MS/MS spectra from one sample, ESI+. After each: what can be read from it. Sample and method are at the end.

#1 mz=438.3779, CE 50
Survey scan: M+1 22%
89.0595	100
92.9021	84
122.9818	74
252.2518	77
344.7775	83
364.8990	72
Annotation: Not annotated. Observed at 7.8 min.

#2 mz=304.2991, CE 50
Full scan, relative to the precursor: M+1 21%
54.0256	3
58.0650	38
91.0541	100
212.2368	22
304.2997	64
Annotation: Assigned ions: 212.2368 C14H30N+, 91.0541 C7H7+, 58.0650 C3H8N+. [M]+ of C21H38N: Benzododecinium, CCCCCCCCCCCC[N+](C)(C)Cc1ccccc1, or an isomer much like it. Likely class: Benzene and substituted derivatives. Observed at 7.8 min.
Chance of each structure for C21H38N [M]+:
  0.97 Benzododecinium, CCCCCCCCCCCC[N+](C)(C)Cc1ccccc1
  0.03 other

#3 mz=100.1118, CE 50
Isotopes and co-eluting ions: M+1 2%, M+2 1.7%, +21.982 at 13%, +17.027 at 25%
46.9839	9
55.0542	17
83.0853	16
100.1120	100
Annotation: Assigned ions: 83.0853 C6H11+, 55.0542 C4H7+. Ion formula C6H14N+; adduct and structure open. Observed at 7.8 min.

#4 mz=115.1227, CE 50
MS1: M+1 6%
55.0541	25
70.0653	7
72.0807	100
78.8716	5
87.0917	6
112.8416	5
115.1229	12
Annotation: Fragment formulas: 72.0807 C4H10N+, 55.0541 C4H7+. Likely formula C6H14N2 ([M+H]+, ion C6H15N2+). Observed at 7.8 min.
Chance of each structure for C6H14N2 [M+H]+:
  0.05 2,4,5-trimethylimidazolidine, CC1NC(C)C(C)N1
  0.04 2-methyl-1,3-diazepane, CC1NCCCCN1
  0.04 N'-ethenylbutane-1,4-diamine, C=CNCCCCN
  0.03 2-(aziridin-1-yl)-2-methylpropan-1-amine, CC(C)(CN)N1CC1
  0.84 other

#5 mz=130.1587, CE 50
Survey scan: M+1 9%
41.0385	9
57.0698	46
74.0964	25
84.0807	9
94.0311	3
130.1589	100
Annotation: Fragment formulas: 74.0964 C4H12N+, 57.0698 C4H9+. Ion formula C8H20N+; adduct and structure open. Observed at 7.8 min.

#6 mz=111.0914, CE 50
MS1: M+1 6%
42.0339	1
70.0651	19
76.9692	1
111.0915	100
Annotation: Ion formula C6H11N2+; adduct and structure open. Observed at 7.9 min.

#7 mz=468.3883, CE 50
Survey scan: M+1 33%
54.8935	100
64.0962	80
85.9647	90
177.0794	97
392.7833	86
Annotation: Unknown. Observed at 7.9 min.

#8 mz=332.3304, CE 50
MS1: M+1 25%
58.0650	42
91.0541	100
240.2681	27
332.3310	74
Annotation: Peaks explained: 240.2681 C16H34N+, 91.0541 C7H7+, 58.0650 C3H8N+. [M]+ of C23H42N: Benzyl-dimethyl-tetradecylammonium, CCCCCCCCCCCCCC[N+](C)(C)Cc1ccccc1, or an isomer much like it. Observed at 7.8 min.
Chance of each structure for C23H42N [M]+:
  0.97 Benzyl-dimethyl-tetradecylammonium, CCCCCCCCCCCCCC[N+](C)(C)Cc1ccccc1
  0.03 other

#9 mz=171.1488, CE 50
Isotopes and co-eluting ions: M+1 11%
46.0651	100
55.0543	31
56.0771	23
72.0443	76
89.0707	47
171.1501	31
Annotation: Fragment formulas: 89.0707 C3H9N2O+, 72.0443 C3H6NO+, 55.0543 C4H7+, 46.0651 C2H8N+. Likely formula C9H18N2O ([M+H]+, ion C9H19N2O+). Observed at 7.8 min.
Chance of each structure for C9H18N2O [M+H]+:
  0.31 3-Cyclohexyl-1,1-dimethylurea, CN(C)C(=O)NC1CCCCC1
  0.69 other

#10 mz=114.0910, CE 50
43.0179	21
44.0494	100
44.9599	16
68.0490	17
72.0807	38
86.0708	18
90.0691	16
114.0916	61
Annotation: Assigned ions: 72.0807 C4H10N+, 44.0494 C2H6N+, 43.0179 C2H3O+. Ion formula C6H12NO+; adduct and structure open. Observed at 7.8 min.

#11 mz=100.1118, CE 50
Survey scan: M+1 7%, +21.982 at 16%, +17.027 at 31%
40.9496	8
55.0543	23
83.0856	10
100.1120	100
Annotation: Fragment formulas: 83.0856 C6H11+, 55.0543 C4H7+. Ion formula C6H14N+; adduct and structure open. Observed at 7.8 min.

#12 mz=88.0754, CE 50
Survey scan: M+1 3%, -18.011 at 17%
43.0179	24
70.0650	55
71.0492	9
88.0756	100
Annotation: Assigned ions: 71.0492 C4H7O+, 70.0650 C4H8N+, 43.0179 C2H3O+. Likely formula C4H9NO ([M+H]+, ion C4H10NO+). Observed at 7.8 min.
Chance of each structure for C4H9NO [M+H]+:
  0.23 3-aminobutan-2-one, CC(=O)C(C)N
  0.03 4-iminobutan-2-ol, CC(O)CC=N
  0.74 other

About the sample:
Mass spectrometer: Thermo Orbitrap Exploris 240
Run type: blank
Data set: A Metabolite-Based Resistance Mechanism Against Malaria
